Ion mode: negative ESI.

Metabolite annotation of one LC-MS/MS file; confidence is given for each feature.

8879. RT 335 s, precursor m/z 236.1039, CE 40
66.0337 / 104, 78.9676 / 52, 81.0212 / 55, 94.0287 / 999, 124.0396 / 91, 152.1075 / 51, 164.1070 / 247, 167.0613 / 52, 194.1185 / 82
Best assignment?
Formula C11H15N3O3 ([M-H]-), rings plus double bonds: 6. No structure assigned.
Peak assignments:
- 164.1070: C10H14NO- (CN2O2 lost)
- 152.1075: C9H14NO- (C2N2O2 lost)
- 124.0396: C6H6NO2- (C5H8N2O lost)
- 94.0287: C5H4NO- (C6H10N2O2 lost)
- 66.0337: C4H4N- (C7H10N2O3 lost)

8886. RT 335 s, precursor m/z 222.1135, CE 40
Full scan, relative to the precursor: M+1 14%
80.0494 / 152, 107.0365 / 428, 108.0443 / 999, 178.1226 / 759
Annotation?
C12H16NO3-; most likely C12H17NO3 as [M-H]-. No structure assigned. (p = 0.97).
Peak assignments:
- 178.1226: C11H16NO- (CO2 lost)
- 108.0443: C6H6NO- (C6H10O2 lost)
- 80.0494: C5H6N- (C7H10O3 lost)

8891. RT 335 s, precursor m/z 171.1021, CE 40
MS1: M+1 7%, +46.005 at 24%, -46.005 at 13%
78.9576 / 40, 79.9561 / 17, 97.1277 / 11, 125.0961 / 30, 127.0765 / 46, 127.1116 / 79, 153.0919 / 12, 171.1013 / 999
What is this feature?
Composition C9H15O3-; not identified further. (p = 0.91).
Peak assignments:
- 171.1013: C9H15O3- precursor
- 153.0919: C9H13O2- (H2O lost)
- 127.1116: C8H15O- (CO2 lost)
- 127.0765: C7H11O2- (C2H4O lost)
- 125.0961: C8H13O- (CH2O2 lost)

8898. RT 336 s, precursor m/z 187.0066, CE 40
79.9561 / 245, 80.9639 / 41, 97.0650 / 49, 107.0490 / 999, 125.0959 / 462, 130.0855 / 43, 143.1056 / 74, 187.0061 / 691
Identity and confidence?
C7H7O4S-; most likely C7H8O4S as [M-H]-. No structure assigned. Class: Organic sulfuric acids and derivatives. (p = 1.00).
Possible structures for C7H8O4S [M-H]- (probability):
- o-cresol sulfate, Cc1ccccc1OS(=O)(=O)O 10%
- p-Cresol sulfate, Cc1ccc(OS(=O)(=O)O)cc1 9%
- (3-methylphenyl) hydrogen sulfate, Cc1cccc(OS(=O)(=O)O)c1 4%
- none of these 77%
Peak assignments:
- 187.0061: C7H7O4S- precursor
- 107.0490: C7H7O- (SO3 lost)
- 80.9639: HO3S- (C7H6O lost)

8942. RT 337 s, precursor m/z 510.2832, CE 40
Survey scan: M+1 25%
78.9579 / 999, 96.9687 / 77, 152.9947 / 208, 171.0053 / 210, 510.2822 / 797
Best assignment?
C23H45NO9P-; most likely C23H46NO9P as [M-H]-. No structure assigned. (p = 0.97).
Possible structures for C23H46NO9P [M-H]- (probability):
- CCCCCCCCCCCCCCCCC(=O)NC(COP(=O)(O)OCC(O)CO)C(=O)O (in silico) 12%
- 1-(2-methoxy-6Z-hexadecenyl)-glycero-3-phosphoserine, CCCCCCCCCC=CCCCC(COCC(O)COP(=O)(O)OCC(N)C(=O)O)OC 5%
- none of these 83%
Peak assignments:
- 510.2822: C23H45NO9P- precursor
- 171.0053: C3H8O6P-
- 152.9947: C3H6O5P-
- 96.9687: H2O4P-
- 78.9579: O3P-

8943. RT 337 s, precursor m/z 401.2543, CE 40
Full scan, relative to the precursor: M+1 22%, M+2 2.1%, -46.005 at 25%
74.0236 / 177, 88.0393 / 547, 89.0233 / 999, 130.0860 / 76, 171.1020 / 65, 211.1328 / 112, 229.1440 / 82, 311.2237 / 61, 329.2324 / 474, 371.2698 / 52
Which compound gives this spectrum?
Composition C21H37O7-; not identified further. This ion alone may not settle the call. (p = 0.96).
Peak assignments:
- 329.2324: C18H33O5- (C3H4O2 lost)
- 229.1440: C12H21O4- (C9H16O3 lost)
- 211.1328: C12H19O3- (C9H18O4 lost)
- 171.1020: C9H15O3-
- 89.0233: C3H5O3-

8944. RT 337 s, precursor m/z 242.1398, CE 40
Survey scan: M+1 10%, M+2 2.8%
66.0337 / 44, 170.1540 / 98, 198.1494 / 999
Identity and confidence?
C12H20NO4-; most likely C12H21NO4 as [M-H]-. No structure assigned. Class: Carboxylic acids and derivatives. (p = 0.97).
Peak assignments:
- 198.1494: C11H20NO2- (CO2 lost)
- 170.1540: C10H20NO- (C2O3 lost)
- 66.0337: C4H4N- (C8H16O4 lost)

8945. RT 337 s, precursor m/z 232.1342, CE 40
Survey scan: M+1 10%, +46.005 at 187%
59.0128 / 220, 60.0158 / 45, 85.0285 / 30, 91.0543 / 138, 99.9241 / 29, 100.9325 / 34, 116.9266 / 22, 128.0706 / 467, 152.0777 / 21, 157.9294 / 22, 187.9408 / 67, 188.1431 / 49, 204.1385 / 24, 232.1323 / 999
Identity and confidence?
C14H18NO2-; most likely C14H19NO2 as [M-H]-. No structure assigned. (p = 0.91).
Possible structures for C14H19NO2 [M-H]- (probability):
- 3-methyl-2-oxo-N-(2-phenylethyl)pentanamide, CCC(C)C(=O)C(=O)NCCc1ccccc1 10%
- none of these 90%
Peak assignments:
- 232.1323: C14H18NO2- precursor
- 204.1385: C13H18NO- (CO lost)
- 188.1431: C13H18N- (CO2 lost)
- 128.0706: C6H10NO2- (C8H8 lost)
- 91.0543: C7H7- (C7H11NO2 lost)
- 85.0285: C4H5O2- (C10H13N lost)
- 59.0128: C2H3O2- (C12H15N lost)

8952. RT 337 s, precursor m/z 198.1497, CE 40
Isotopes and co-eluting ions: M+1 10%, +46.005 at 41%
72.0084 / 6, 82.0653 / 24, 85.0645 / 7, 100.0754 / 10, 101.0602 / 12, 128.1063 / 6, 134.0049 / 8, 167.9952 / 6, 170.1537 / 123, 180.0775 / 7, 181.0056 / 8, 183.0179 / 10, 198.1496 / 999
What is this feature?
Ion formula probably C11H20NO2-. (p = 0.79).
Peak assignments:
- 198.1496: C11H20NO2- precursor
- 170.1537: C10H20NO- (CO lost)
- 128.1063: C7H14NO- (C4H6O lost)
- 101.0602: C5H9O2- (C6H11N lost)
- 100.0754: C5H10NO- (C6H10O lost)
- 85.0645: C5H9O- (C6H11NO lost)
- 82.0653: C5H8N- (C6H12O2 lost)
- 72.0084: C2H2NO2- (C9H18 lost)

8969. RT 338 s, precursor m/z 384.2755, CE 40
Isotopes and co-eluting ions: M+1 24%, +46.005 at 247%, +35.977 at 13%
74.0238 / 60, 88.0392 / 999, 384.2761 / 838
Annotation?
Not annotated.

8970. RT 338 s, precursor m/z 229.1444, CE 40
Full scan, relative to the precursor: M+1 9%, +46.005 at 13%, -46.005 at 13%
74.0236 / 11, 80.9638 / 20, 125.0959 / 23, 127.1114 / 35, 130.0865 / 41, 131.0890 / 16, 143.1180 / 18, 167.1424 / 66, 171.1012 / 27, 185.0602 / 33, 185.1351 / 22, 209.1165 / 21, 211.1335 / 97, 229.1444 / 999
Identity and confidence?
Composition C12H21O4-; not identified further. (p = 0.94).
Peak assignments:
- 229.1444: C12H21O4- precursor
- 211.1335: C12H19O3- (H2O lost)
- 171.1012: C9H15O3- (C3H6O lost)
- 167.1424: C11H19O- (CH2O3 lost)
- 127.1114: C8H15O- (C4H6O3 lost)
- 125.0959: C8H13O- (C4H8O3 lost)

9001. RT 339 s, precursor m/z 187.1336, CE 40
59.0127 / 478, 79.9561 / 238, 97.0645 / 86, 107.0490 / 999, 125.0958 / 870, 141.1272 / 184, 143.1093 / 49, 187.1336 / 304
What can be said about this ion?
Composition C10H19O3-; not identified further. (p = 0.99).
Peak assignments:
- 187.1336: C10H19O3- precursor
- 141.1272: C9H17O- (CH2O2 lost)
- 125.0958: C8H13O- (C2H6O2 lost)
- 107.0490: C7H7O- (C3H12O2 lost)
- 97.0645: C6H9O- (C4H10O2 lost)
- 59.0127: C2H3O2- (C8H16O lost)

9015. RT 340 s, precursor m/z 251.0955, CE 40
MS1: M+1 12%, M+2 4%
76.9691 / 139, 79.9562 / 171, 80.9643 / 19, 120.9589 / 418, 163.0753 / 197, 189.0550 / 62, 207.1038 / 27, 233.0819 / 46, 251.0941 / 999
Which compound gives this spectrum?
C10H19O5S-; most likely C10H20O5S as [M-H]-. No structure assigned. Class: Organic sulfonic acids and derivatives. (p = 0.95).
Possible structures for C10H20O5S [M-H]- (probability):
- 2-octoxy-2-oxoethanesulfonic acid, CCCCCCCCOC(=O)CS(=O)(=O)O 47%
- 2-(6-methylheptoxy)-2-oxoethanesulfonic acid, CC(C)CCCCCOC(=O)CS(=O)(=O)O 6%
- CCCCC(CC)COC(=O)CS(=O)(=O)O (in silico) 5%
- none of these 42%
Peak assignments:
- 251.0941: C10H19O5S- precursor
- 233.0819: C10H17O4S- (H2O lost)
- 207.1038: C9H19O3S- (CO2 lost)
- 163.0753: C10H11O2- (H8O3S lost)
- 120.9589: C2HO4S- (C8H18O lost)
- 80.9643: HO3S- (C10H18O2 lost)
- 76.9691: CHO2S- (C9H18O3 lost)

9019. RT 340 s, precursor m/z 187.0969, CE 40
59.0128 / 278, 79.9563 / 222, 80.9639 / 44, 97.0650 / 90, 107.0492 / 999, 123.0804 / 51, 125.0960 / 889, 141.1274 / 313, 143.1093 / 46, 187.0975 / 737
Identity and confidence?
C9H15O4-; most likely C9H16O4 as [M-H]-. No structure assigned. Class: Fatty Acyls. (p = 0.98).
Possible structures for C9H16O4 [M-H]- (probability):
- Azelaic acid, O=C(O)CCCCCCCC(=O)O 36%
- 3-ethylheptanedioic acid, CCC(CCCC(=O)O)CC(=O)O 12%
- 3,4-dimethylheptanedioic acid, CC(CCC(=O)O)C(C)CC(=O)O 10%
- none of these 42%
Peak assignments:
- 187.0975: C9H15O4- precursor
- 125.0960: C8H13O- (CH2O3 lost)
- 123.0804: C8H11O- (CH2O2 + H2O lost)
- 107.0492: C7H7O- (C2H8O3 lost)
- 97.0650: C6H9O- (C3H6O3 lost)
- 59.0128: C2H3O2- (C7H12O2 lost)

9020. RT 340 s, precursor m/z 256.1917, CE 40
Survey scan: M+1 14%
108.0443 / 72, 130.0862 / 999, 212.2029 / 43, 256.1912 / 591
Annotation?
C14H26NO3-; most likely C14H27NO3 as [M-H]-. No structure assigned. Class: Carboxylic acids and derivatives. (p = 0.98).
Possible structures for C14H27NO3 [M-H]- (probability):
- Leu-C8:0, CCCCCCCC(=O)NC(CC(C)C)C(=O)O 13%
- none of these 87%
Peak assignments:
- 256.1912: C14H26NO3- precursor
- 130.0862: C6H12NO2- (C8H14O lost)
- 108.0443: C6H6NO- (C8H20O2 lost)

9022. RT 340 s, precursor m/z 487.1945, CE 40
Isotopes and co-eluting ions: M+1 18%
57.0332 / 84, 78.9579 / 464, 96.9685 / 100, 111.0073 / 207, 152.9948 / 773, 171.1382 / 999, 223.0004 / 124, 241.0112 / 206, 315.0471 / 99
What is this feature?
LPI 10:0, C19H37O12P, [M-H]-; lysophosphatidylinositol by its class-specific fragments.
Peak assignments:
- 315.0471: C9H16O10P- (C10H20O2 lost)
- 171.1382: C10H19O2-
- 152.9948: C3H6O5P-
- 111.0073: C5H3O3-
- 96.9685: H2O4P-
- 78.9579: O3P-
- 57.0332: C3H5O-

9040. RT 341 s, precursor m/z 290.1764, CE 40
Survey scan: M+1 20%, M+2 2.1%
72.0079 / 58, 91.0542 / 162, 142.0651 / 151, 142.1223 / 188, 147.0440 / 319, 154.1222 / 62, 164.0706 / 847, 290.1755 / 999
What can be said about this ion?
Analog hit: 2-pentanamido-3-phenylpropanoic acid | CCCCC(=O)NC(Cc1ccccc1)C(=O)O | [M-H]- | delta +42.0470 | +C3H6. (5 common, 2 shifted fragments) Ion C17H24NO3-, neutral C17H25NO3.
Peak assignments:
- 290.1755: C17H24NO3- precursor
- 164.0706: C9H10NO2- (C8H14O lost)
- 154.1222: C9H16NO- (C8H8O2 lost)
- 147.0440: C9H7O2- (C8H17NO lost)
- 142.1223: C8H16NO- (C9H8O2 lost)
- 91.0542: C7H7- (C10H17NO3 lost)
- 72.0079: C2H2NO2-

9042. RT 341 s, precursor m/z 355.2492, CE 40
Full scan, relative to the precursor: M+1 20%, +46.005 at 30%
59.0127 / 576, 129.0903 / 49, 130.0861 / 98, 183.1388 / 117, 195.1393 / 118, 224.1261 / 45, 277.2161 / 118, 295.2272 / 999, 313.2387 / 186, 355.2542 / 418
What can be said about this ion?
Composition C20H35O5-; not identified further. (p = 1.00).
Peak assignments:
- 295.2272: C18H31O3- (C2H4O2 lost)
- 277.2161: C18H29O2- (C2H6O3 lost)
- 183.1388: C11H19O2- (C9H16O3 lost)
- 129.0903: C7H13O2-
- 59.0127: C2H3O2-

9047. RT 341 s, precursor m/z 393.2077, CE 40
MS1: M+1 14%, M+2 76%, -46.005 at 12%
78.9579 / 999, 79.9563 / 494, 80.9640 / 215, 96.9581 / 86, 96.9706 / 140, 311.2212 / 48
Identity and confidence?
No annotation.

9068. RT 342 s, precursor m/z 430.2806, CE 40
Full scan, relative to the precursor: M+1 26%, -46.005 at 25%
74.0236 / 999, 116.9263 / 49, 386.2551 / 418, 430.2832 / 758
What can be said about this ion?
No annotation.

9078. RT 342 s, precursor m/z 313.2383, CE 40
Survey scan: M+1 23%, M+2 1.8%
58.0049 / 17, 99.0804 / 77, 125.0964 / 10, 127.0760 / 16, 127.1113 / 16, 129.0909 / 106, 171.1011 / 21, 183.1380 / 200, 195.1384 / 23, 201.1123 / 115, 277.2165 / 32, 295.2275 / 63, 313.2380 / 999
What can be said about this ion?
[M-H]- of C18H34O4. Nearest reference: FA 18:1;O2; the fit is partial. Only the carbons, unsaturation and extra oxygens of the chain are known. Possibly an in-source product of 9042.
Peak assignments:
- 313.2380: C18H33O4- precursor
- 295.2275: C18H31O3- (H2O lost)
- 277.2165: C18H29O2- (2 H2O lost)
- 195.1384: C12H19O2- (C6H14O2 lost)
- 183.1380: C11H19O2- (C7H14O2 lost)
- 129.0909: C7H13O2- (C11H20O2 lost)
- 127.0760: C7H11O2- (C11H22O2 lost)
- 99.0804: C6H11O-

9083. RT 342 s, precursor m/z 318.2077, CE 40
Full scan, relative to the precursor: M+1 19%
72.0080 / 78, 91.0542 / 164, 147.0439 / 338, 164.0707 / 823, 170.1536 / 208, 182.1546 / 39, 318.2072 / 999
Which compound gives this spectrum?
Composition C19H28NO3-; not identified further. Class: Carboxylic acids and derivatives. (p = 0.96).
Peak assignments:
- 318.2072: C19H28NO3- precursor
- 182.1546: C11H20NO- (C8H8O2 lost)
- 170.1536: C10H20NO- (C9H8O2 lost)
- 164.0707: C9H10NO2- (C10H18O lost)
- 147.0439: C9H7O2- (C10H21NO lost)
- 91.0542: C7H7-
- 72.0080: C2H2NO2-

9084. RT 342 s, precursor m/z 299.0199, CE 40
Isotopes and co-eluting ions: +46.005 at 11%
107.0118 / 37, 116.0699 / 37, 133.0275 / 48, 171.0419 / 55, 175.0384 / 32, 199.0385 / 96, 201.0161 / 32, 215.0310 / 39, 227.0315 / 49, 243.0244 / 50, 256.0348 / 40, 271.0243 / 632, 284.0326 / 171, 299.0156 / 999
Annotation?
Composition C15H7O7-; not identified further. Class: Isoflavonoids. (p = 1.00).
Peak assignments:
- 299.0156: C15H7O7- precursor
- 227.0315: C13H7O4- (C2O3 lost)
- 199.0385: C12H7O3- (C3O4 lost)

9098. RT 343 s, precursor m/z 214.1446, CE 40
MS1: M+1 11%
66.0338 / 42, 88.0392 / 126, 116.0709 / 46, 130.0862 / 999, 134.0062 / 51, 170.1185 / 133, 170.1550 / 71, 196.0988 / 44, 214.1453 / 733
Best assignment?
Unknown.

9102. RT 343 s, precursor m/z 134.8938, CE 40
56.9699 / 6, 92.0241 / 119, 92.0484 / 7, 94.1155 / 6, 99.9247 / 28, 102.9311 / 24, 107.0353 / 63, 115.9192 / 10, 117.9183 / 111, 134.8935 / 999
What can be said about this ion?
Not annotated.

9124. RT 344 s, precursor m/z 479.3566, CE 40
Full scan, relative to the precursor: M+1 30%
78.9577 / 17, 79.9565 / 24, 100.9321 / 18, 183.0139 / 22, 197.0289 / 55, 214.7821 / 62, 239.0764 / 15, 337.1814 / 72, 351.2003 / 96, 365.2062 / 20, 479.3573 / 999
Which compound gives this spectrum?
Unassigned.

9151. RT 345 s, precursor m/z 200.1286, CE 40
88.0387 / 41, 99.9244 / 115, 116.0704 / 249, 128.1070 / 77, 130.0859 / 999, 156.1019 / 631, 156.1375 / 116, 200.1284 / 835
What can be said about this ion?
C10H18NO3-; most likely C10H19NO3 as [M-H]-. No structure assigned. Class: Carboxylic acids and derivatives. (p = 0.99).
Possible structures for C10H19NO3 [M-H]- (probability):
- C4:0 N-Acyl Leucine, CCCC(=O)NC(CC(C)C)C(=O)O 20%
- N-butyryl-isoleucine, CCCC(=O)NC(C(=O)O)C(C)CC 4%
- none of these 76%
Peak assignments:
- 200.1284: C10H18NO3- precursor
- 156.1375: C9H18NO- (CO2 lost)
- 156.1019: C8H14NO2- (C2H4O lost)
- 130.0859: C6H12NO2- (C4H6O lost)
- 128.1070: C7H14NO- (C3H4O2 lost)
- 116.0704: C5H10NO2- (C5H8O lost)
- 88.0387: C3H6NO2- (C7H12O lost)

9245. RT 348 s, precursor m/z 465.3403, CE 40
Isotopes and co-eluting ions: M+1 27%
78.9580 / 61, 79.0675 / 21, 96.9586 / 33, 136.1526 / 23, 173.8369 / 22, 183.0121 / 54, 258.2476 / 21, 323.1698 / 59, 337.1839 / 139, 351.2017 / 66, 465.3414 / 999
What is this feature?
Unknown.

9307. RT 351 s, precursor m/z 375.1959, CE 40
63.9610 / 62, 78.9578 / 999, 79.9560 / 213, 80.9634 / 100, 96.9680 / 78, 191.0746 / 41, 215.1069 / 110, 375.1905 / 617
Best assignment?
No annotation.

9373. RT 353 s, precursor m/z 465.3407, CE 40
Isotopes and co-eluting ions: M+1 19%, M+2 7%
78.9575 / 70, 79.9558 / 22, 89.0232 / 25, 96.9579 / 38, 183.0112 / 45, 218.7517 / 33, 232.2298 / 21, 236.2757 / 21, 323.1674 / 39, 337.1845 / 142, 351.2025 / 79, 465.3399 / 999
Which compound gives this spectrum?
Unknown.
